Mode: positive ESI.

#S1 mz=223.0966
strong (>30%): 149.0235 [C8H5O3+]
medium (5-30%): 113.9639 141.9589 150.0268 155.9749 159.9692 177.0549 [C10H9O3+]
weak (<5%): 131.9745 137.9645 156.9826 177.9566 178.0583 200.9731
Interpretation: C12H14O4, seen as [M+H]+; assigned to Diethyl phthalate, CCOC(=O)c1ccccc1C(=O)OCC. Class: Benzene and substituted derivatives. Confidence 0.95. tR 267 s.
Candidates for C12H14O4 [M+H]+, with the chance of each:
95% Diethyl phthalate, CCOC(=O)c1ccccc1C(=O)OCC
5% something else

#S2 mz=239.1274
strong (>30%): 59.0496 [C3H7O+] 105.0336 [C7H5O+] 163.0753 [C10H11O2+]
medium (5-30%): 57.0704 [C4H9+] 69.0701 [C5H9+] 83.0494 [C5H7O+] 84.0444 84.9598 85.1011 [C6H13+] 89.0598 [C4H9O2+] 90.9767 95.0855 [C7H11+] 97.1010 [C7H13+] 99.0442 [C5H7O2+] 106.0371 109.0650 [C7H9O+] 109.1012 [C8H13+] 111.0807 [C7H11O+] 121.1013 [C9H13+] 123.0805 [C8H11O+] 123.1169 [C9H15+] 133.0859 [C6H13O3+] 152.9473 153.9869 164.0788 172.8364 195.1238 218.9147
Interpretation: Ion C13H19O4+, likely [M+H]+ of C13H18O4; structure open. Class: Benzene and substituted derivatives. Confidence 0.92. tR 293 s.

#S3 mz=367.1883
strong (>30%): 180.9898 [C4H6O6P+]
medium (5-30%): 134.9844 [C3H4O4P+] 152.9948 [C3H6O5P+] 162.9790 [C4H4O5P+] 181.9931 237.0522 [C8H14O6P+] 255.0629 [C8H16O7P+]
weak (<5%): 57.0703 199.0005
Interpretation: Ion C16H32O7P+, likely [M+H]+ of C16H31O7P; structure open. Class: Organic phosphonic acids and derivatives. Confidence 0.94. tR 287 s.
Candidates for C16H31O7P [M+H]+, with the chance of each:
7% CCCCOC(=O)CC(C(=O)O)P(=O)(OCCCC)OCCCC (in silico)
5% CCCCOC(=O)CC(C(=O)OCCCC)P(=O)(OCC)OCC (in silico)
88% something else

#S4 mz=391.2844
strong (>30%): 145.1014 [C11H13+] 149.0235 309.2577 [C23H33+] 355.2632 [C24H35O2+]
medium (5-30%): 57.0704 71.0858 81.0701 [C6H9+] 95.0856 [C7H11+] 107.0857 [C8H11+] 109.1014 [C8H13+] 121.1014 [C9H13+] 147.1171 [C11H15+] 149.1327 [C11H17+] 150.0269 159.1168 [C12H15+] 167.0340 199.1486 [C15H19+] 201.1642 [C15H21+] 213.1641 [C16H21+] 215.1796 [C16H23+] 227.1794 [C17H23+] 310.2611 319.2422 [C24H31+] 337.2526 [C24H33O+] 338.2559 356.2666 373.2738 [C24H37O3+] 374.2775
Interpretation: Level 2: 12-Ketolithocholic acid | C24H38O4 | [M+H]+ | CC(CCC(=O)O)C1CCC2C3CCC4CC(O)CCC4(C)C3CC(=O)C12C. Class: Lipids and lipid-like molecules > Steroids and steroid derivatives. tR 282 s.

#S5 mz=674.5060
strong (>30%): 59.0496 [C3H7O+]
medium (5-30%): 57.0340 [C3H5O+] 69.0702 [C5H9+] 89.0597 [C4H9O2+ from *COC(C)CO] 117.0912 [C6H13O2+] 175.1333 [C9H19O3+]
weak (<5%): 60.0530 81.0701 83.0857 97.1011 115.0756 133.0863 [C6H13O3+] 233.1750
Interpretation: C33H68O12, seen as [M+NH4]+; assigned to PPG (11), CC(O)COC(C)COC(C)COC(C)COC(C)COC(C)COC(C)COC(C)COC(C)COC(C)COC(C)CO. Class: Organooxygen compounds. Confidence 0.92. tR 282 s.
Candidates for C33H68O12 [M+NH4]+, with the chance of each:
92% PPG (11), CC(O)COC(C)COC(C)COC(C)COC(C)COC(C)COC(C)COC(C)COC(C)COC(C)COC(C)CO
8% something else

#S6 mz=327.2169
strong (>30%): 81.0700 [C6H9+] 93.0700 [C7H9+] 95.0856 [C7H11+] 99.0441 [C5H7O2+] 107.0857 [C8H11+] 109.1015 [C8H13+] 121.1014 [C9H13+] 123.0806 [C8H11O+] 133.1017 [C10H13+] 135.1170 [C10H15+] 263.2008 273.1849 [C18H25O2+] 291.1956 [C18H27O3+]
medium (5-30%): 67.0546 [C5H7+] 79.0544 [C6H7+] 105.0700 [C8H9+] 119.0858 [C9H11+] 131.0859 [C10H11+] 137.0965 [C9H13O+] 145.1015 [C11H13+] 147.1171 [C11H15+] 159.1170 [C12H15+] 161.0963 [C11H13O+] 163.1119 [C11H15O+] 166.1230 208.1335 292.1992 309.2058 [C18H29O4+]
Interpretation: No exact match. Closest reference: FA 18:2;O3 ([M+H-H2O]+ 311.2217), shifted by +15.9949 (+O). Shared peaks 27, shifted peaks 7. That gives C18H31O5+. Treat the relationship as a lead only. tR 266 s.

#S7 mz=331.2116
strong (>30%): 97.1013 [C7H13+] 125.0964 [C8H13O+] 149.0599 [C9H9O2+] 171.1017 [C9H15O3+] 189.1125 [C9H17O4+]
medium (5-30%): 55.0547 [C4H7+] 67.0546 [C5H7+] 69.0703 [C5H9+] 81.0699 [C6H9+] 83.0857 [C6H11+] 93.0701 [C7H9+] 95.0855 [C7H11+] 99.0806 [C6H11O+] 107.0856 [C8H11+] 109.1014 [C8H13+] 121.1014 [C9H13+] 126.0999 135.0809 [C9H11O+] 143.1069 [C8H15O2+] 153.0911 [C9H13O2+] 190.1159 261.1854 277.2161 279.1957 279.2327 295.2269 297.2058 331.2080 [C17H31O6+ precursor]
Interpretation: Ion C17H31O6+, likely [M+H]+ of C17H30O6; structure open. Confidence 0.93. tR 263 s.
Candidates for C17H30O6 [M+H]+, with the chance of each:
10% O=C(O)CCCCCCCOC(=O)CCCCCCCC(=O)O (in silico)
90% something else

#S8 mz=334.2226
strong (>30%): 109.1014 [C8H13+] 155.1068 [C9H15O2+] 173.1175 [C9H17O3+]
medium (5-30%): 55.0547 [C4H7+] 57.0704 [C4H9+] 67.0546 [C5H7+] 69.0702 [C5H9+] 71.0857 [C5H11+] 81.0701 [C6H9+] 83.0494 [C5H7O+] 83.0856 [C6H11+] 85.0649 [C5H9O+] 90.9766 95.0855 [C7H11+] 97.0650 [C6H9O+] 97.1013 [C7H13+] 99.0805 [C6H11O+] 111.0802 [C7H11O+] 119.0858 [C9H11+] 123.0806 [C8H11O+] 127.0754 [C7H11O2+] 137.0964 [C9H13O+] 139.1119 [C9H15O+] 154.1226 [C9H16NO+] 166.1227 [C10H16NO+] 179.0705 [C10H11O3+] 179.1445 317.1743
Interpretation: Composition C16H32NO6+; not identified further. Confidence 0.94. tR 275 s.

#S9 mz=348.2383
strong (>30%): 97.1013 [C7H13+] 125.0964 [C8H13O+] 171.1016 [C9H15O3+] 189.1125 [C9H17O4+]
medium (5-30%): 55.0547 [C4H7+] 67.0546 [C5H7+] 83.0855 [C6H11+] 107.0856 [C8H11+] 113.0599 [C6H9O2+] 126.0998 135.0808 [C9H11O+] 143.1070 [C8H15O2+] 149.0598 [C9H9O2+] 153.0912 [C9H13O2+] 154.1228 [C9H16NO+] 165.0548 [C9H9O3+] 190.1161 248.1257 277.2164 313.2013 [C17H29O5+] 332.2217
weak (<5%): 69.0701 81.0701 [C6H9+] 93.0700 [C7H9+] 95.0855 [C7H11+] 121.1012 [C9H13+] 172.1051 314.2060
Interpretation: Ion C17H34NO6+, likely [M+NH4]+ of C17H30O6; structure open. Confidence 0.95. tR 264 s.

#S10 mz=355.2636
strong (>30%): 90.9767 145.1015 [C11H13+] 149.1328 [C11H17+] 220.9348 309.2579 [C23H33+] 355.2632 [C24H35O2+ precursor]
medium (5-30%): 81.0701 [C6H9+] 83.0856 [C6H11+] 93.0701 [C7H9+] 95.0855 [C7H11+] 97.0651 [C6H9O+] 107.0859 [C8H11+] 109.1014 [C8H13+] 121.1014 [C9H13+] 133.1014 [C10H13+] 135.1171 [C10H15+] 147.1170 [C11H15+] 154.1228 164.0789 166.1229 199.1489 [C15H19+] 201.1640 [C15H21+] 213.1642 [C16H21+] 245.1537 [C16H21O2+] 288.9219 292.2282 310.2612 337.2520 [C24H33O+]
Interpretation: Composition C24H35O2+; not identified further. Confidence 1.00. tR 281 s.
Candidates, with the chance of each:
16% 12-Ketolithocholic acid, CC(CCC(=O)O)C1CCC2C3CCC4CC(O)CCC4(C)C3CC(=O)C12C as [M+H-2H2O]+
5% CC(C=CC(=O)O)C1CCC2C3CCC4CCCCC4(C)C3CC(=O)C12C as [M+H-H2O]+
79% something else

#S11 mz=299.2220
strong (>30%): 263.2003 [C17H27O2+] 281.2110 [C17H29O3+]
medium (5-30%): 57.0703 [C4H9+] 67.0546 [C5H7+] 69.0702 [C5H9+] 71.0858 [C5H11+] 81.0701 [C6H9+] 89.0597 93.0699 [C7H9+] 95.0491 [C6H7O+] 95.0855 [C7H11+] 97.1012 [C7H13+] 99.0805 [C6H11O+] 107.0856 [C8H11+] 109.1012 [C8H13+] 111.0446 [C6H7O2+] 119.0856 [C9H11+] 123.0804 [C8H11O+] 137.0965 [C9H13O+] 147.1170 [C11H15+] 151.1119 [C10H15O+] 154.1223 164.9207 164.9302 166.1227 186.9123 264.2040 282.2148
Interpretation: Ion C17H31O4+, likely [M+H]+ of C17H30O4; structure open. Confidence 0.95. tR 293 s.

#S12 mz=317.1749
strong (>30%): 179.0704 [C10H11O3+] 317.1747 [C19H25O4+ precursor]
medium (5-30%): 69.0703 [C5H9+] 81.0700 [C6H9+] 83.0857 [C6H11+] 95.0855 [C7H11+] 97.0648 [C6H9O+] 97.1012 [C7H13+] 109.1014 [C8H13+] 113.0598 [C6H9O2+] 119.0856 [C9H11+] 125.0963 [C8H13O+] 133.0650 [C9H9O+] 151.0754 [C9H11O2+] 161.0597 [C10H9O2+] 175.1120 [C12H15O+] 180.0738 189.1127 [C9H17O4+] 219.1016 [C13H15O3+] 220.1051 299.1639 [C19H23O3+]
weak (<5%): 55.0547 [C4H7+] 99.0440 [C5H7O2+] 101.0598 [C5H9O2+] 111.1170 [C8H15+] 123.0805 [C8H11O+] 123.1172 [C9H15+] 147.0805 [C10H11O+]
Interpretation: Composition C19H25O4+; not identified further. Confidence 0.99. tR 277 s.

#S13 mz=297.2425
strong (>30%): 67.0546 [C5H7+] 81.0701 [C6H9+] 95.0856 [C7H11+] 107.0857 [C8H11+] 109.1013 [C8H13+] 121.1014 [C9H13+] 279.2319 [C18H31O2+]
medium (5-30%): 57.0704 [C4H9+] 69.0702 [C5H9+] 71.0858 [C5H11+] 83.0857 [C6H11+] 85.1014 [C6H13+] 93.0700 [C7H9+] 97.1014 [C7H13+] 99.0805 [C6H11O+] 123.1172 [C9H15+] 133.1016 [C10H13+] 135.1172 [C10H15+] 137.1331 [C10H17+] 147.1170 [C11H15+] 149.0965 [C10H13O+] 153.1279 [C10H17O+] 163.0754 243.2111 [C18H27+] 261.2210 [C18H29O+] 279.1960 280.2358 297.2432 [C18H33O3+ precursor]
Interpretation: Composition C18H33O3+; not identified further. Confidence 1.00. tR 287 s.

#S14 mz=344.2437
strong (>30%): 121.1014 [C9H13+] 192.1022 263.2006 [C17H27O2+] 273.1850 [C18H25O2+] 291.1956 [C18H27O3+] 309.2059 [C18H29O4+]
medium (5-30%): 67.0546 [C5H7+] 81.0700 [C6H9+] 93.0700 [C7H9+] 95.0856 [C7H11+] 107.0856 [C8H11+] 109.1013 [C8H13+] 123.0806 [C8H11O+] 131.0858 [C10H11+] 133.1015 [C10H13+] 135.1171 [C10H15+] 145.1015 [C11H13+] 147.1170 [C11H15+] 149.0965 [C10H13O+] 161.0963 [C11H13O+] 163.1119 [C11H15O+] 166.1227 [C10H16NO+] 193.1228 227.1788 [C17H23+] 245.1902 [C17H25O+] 255.1745 [C18H23O+] 274.1885 292.1988
Interpretation: Composition C18H34NO5+; not identified further. Confidence 0.99. tR 265 s.

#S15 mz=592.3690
strong (>30%): 97.1013 [C7H13+] 125.0964 [C8H13O+] 171.1015 [C9H15O3+] 189.1125 [C9H17O4+] 227.1277 [C12H19O4+] 387.2387 [C20H35O7+]
medium (5-30%): 55.0547 [C4H7+] 79.0545 [C6H7+] 83.0857 [C6H11+] 93.0699 [C7H9+] 104.0740 107.0857 [C8H11+] 119.0557 126.0997 143.1070 [C8H15O2+] 153.0911 [C9H13O2+] 173.0676 223.7423 228.1313 245.1386 [C12H21O5+] 369.2271 [C20H33O6+] 380.7774 388.2416 407.4906 415.2320 [C21H35O8+] 434.8380 519.5206 539.3220 [C29H47O9+]
Interpretation: Ion C29H54NO11+, likely [M+NH4]+ of C29H50O11; structure open. Confidence 0.97. tR 283 s.

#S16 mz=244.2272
strong (>30%): 69.0702 [C5H9+] 95.0855 [C7H11+] 107.0856 [C8H11+] 109.1012 [C8H13+] 121.1014 [C9H13+] 123.1170 [C9H15+] 135.1171 149.1327 [C11H17+] 151.1483 [C11H19+] 191.1797 [C14H23+] 227.2006 [C14H27O2+]
medium (5-30%): 62.0604 81.0700 [C6H9+] 83.0857 [C6H11+] 85.0649 [C5H9O+] 93.0699 [C7H9+] 97.1012 [C7H13+] 99.0805 [C6H11O+] 107.9669 109.0647 [C7H9O+] 127.1120 [C8H15O+] 152.1517 165.1641 [C12H21+] 169.0860 180.1746 [C12H22N+] 192.1831 226.1800 228.2042
Interpretation: Composition C14H30NO2+; not identified further. Confidence 1.00. tR 292 s.

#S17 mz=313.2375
strong (>30%): 81.0700 [C6H9+] 83.0856 [C6H11+] 95.0856 [C7H11+] 97.1012 [C7H13+] 107.0857 [C8H11+] 109.1013 [C8H13+] 121.1014 [C9H13+] 125.0963 [C8H13O+] 149.0600 [C9H9O2+] 166.1229 189.1124 [C9H17O4+] 277.2163 [C18H29O2+] 295.2267 [C18H31O3+]
medium (5-30%): 55.0547 [C4H7+] 67.0546 [C5H7+] 69.0702 [C5H9+] 93.0700 [C7H9+] 99.0805 [C6H11O+] 119.0858 [C9H11+] 123.0806 [C8H11O+] 123.1171 [C9H15+] 133.1015 [C10H13+] 135.1171 [C10H15+] 137.0963 [C9H13O+] 147.1171 [C11H15+] 171.1017 [C9H15O3+] 277.1799 279.1960 [C17H27O3+]
Interpretation: Ion C18H33O4+, likely [M+H]+ of C18H32O4; structure open. Confidence 0.72. tR 264 s.

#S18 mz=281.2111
strong (>30%): 67.0546 [C5H7+] 69.0702 [C5H9+] 71.0858 [C5H11+] 83.0857 [C6H11+] 97.1011 [C7H13+] 151.1119 [C10H15O+] 263.2007 [C17H27O2+] 281.2108 [C17H29O3+ precursor]
medium (5-30%): 55.0548 [C4H7+] 57.0704 [C4H9+] 60.0449 81.0702 [C6H9+] 82.9452 93.0700 [C7H9+] 95.0493 [C6H7O+] 95.0857 [C7H11+] 99.0806 [C6H11O+] 107.0858 [C8H11+] 109.1015 [C8H13+] 111.1171 [C8H15+] 119.0859 [C9H11+] 121.1016 [C9H13+] 123.0809 [C8H11O+] 125.0965 [C8H13O+] 137.0966 [C9H13O+] 147.1173 [C11H15+] 240.2688 264.2042
Interpretation: Composition C17H29O3+; not identified further. Confidence 1.00. tR 294 s.

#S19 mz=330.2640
strong (>30%): 67.0545 [C5H7+] 69.0702 [C5H9+] 79.0544 [C6H7+] 81.0700 [C6H9+] 83.0856 [C6H11+] 93.0699 [C7H9+] 95.0855 [C7H11+] 107.0856 [C8H11+] 109.1013 [C8H13+] 121.1013 [C9H13+] 139.1120 [C9H15O+] 149.0600 [C9H9O2+] 155.1067 [C9H15O2+] 173.1173 [C9H17O3+] 277.2161 [C18H29O2+] 295.2266 [C18H31O3+]
medium (5-30%): 55.0547 [C4H7+] 57.0704 [C4H9+] 71.0858 [C5H11+] 97.1011 [C7H13+] 119.0857 [C9H11+] 123.1171 [C9H15+] 125.0961 [C8H13O+] 133.1015 [C10H13+] 147.1167 [C11H15+] 149.1326 [C11H17+] 161.1324 [C12H17+] 279.2321
Interpretation: Ion C18H36NO4+, likely [M+NH4]+ of C18H32O4; structure open. Confidence 0.98. tR 293 s.

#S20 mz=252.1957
strong (>30%): 154.1228 [C9H16NO+]
medium (5-30%): 81.0700 [C6H9+] 99.0805 [C6H11O+] 155.1261 252.1959 [C15H26NO2+ precursor]
weak (<5%): 98.9842
Interpretation: Composition C15H26NO2+; not identified further. Confidence 1.00. tR 279 s.

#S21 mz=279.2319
strong (>30%): 57.0703 [C4H9+] 67.0546 [C5H7+] 81.0700 [C6H9+] 95.0855 [C7H11+] 109.1013 [C8H13+] 127.1120 [C8H15O+] 279.2318 [C18H31O2+ precursor]
medium (5-30%): 55.0547 [C4H7+] 64.9778 69.0702 [C5H9+] 79.0544 [C6H7+] 80.9479 82.9450 83.0857 [C6H11+] 93.0700 [C7H9+] 97.1013 [C7H13+] 107.0856 [C8H11+] 119.0858 [C9H11+] 121.1013 [C9H13+] 123.1170 [C9H15+] 135.1170 [C10H15+] 147.1170 [C11H15+] 149.0235 149.1327 [C11H17+] 153.1275 [C10H17O+] 173.1328 243.2106 [C18H27+] 261.2208 [C18H29O+]
Interpretation: Composition C18H31O2+; not identified further. Class: Fatty Acyls. Confidence 1.00. tR 273 s.

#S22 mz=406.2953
strong (>30%): 147.1170 [C11H15+] 325.2525 [C23H33O+] 371.2580 [C24H35O3+] 372.2613
medium (5-30%): 145.1013 [C11H13+] 213.1638 [C16H21+] 307.2418 [C23H31+] 326.2559 335.2367 [C24H31O+] 353.2474 [C24H33O2+] 354.2509 389.2686 [C24H37O4+] 390.2718
weak (<5%): 95.0855 107.0854 119.0857 121.1013 133.1013 148.1202 159.1168 161.1325 165.1275 199.1482 211.1482 229.1585 243.1381 308.2451 373.2649
Interpretation: Ion C24H40NO4+, likely [M+NH4]+ of C24H36O4; structure open. Class: Steroids and steroid derivatives. Confidence 0.98. tR 286 s.
Candidates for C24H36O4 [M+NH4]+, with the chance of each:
45% 3,12-Diketocholanic acid, CC(CCC(=O)O)C1CCC2C3CCC4CC(=O)CCC4(C)C3CC(=O)C12C
7% 3,7-Diketocholanic acid, CC(CCC(=O)O)C1CCC2C3C(=O)CC4CC(=O)CCC4(C)C3CCC12C
48% something else
